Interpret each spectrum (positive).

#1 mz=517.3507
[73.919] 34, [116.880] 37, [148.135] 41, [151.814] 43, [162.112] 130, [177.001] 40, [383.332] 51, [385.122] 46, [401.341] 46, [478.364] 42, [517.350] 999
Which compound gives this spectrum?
Not annotated. Retention time: 5.2 min.

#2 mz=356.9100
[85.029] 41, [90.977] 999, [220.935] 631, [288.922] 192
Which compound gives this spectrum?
Not annotated. Retention time: 5.3 min.

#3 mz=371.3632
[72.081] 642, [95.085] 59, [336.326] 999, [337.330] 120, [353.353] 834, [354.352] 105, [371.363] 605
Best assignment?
Likely formula C22H46N2O2 ([M+H]+, ion C22H47N2O2+). Class: Fatty Acyls. Estimated probability 0.98. Retention time: 5.3 min.
Peak formulas, by exact mass: 72.081 = C4H10N+; 95.085 = C7H11+; 336.326 = C22H42NO+; 353.353 = C22H45N2O+; 371.363 = C22H47N2O2+ precursor
Ranked candidates for C22H46N2O2 [M+H]+: CCCCCCC(O)CCCCCCCCCCC(=O)NCCCCN (in silico): 0.12; CCCCCCCCC(O)CCCCCCCCC(=O)NCCCCN (in silico): 0.04; CCCCCCCCCC(O)CCCCCCCC(=O)NCCCCN (in silico): 0.03; not listed: 0.81

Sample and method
Sample origin: Homo sapiens
Mass spectrometer: Q Exactive
Preparation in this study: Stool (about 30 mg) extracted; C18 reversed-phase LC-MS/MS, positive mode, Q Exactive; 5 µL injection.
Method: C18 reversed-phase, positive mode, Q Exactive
Material: feces
Clinical group: inflammatory bowel disease
Title: SEED - Hyperbaric
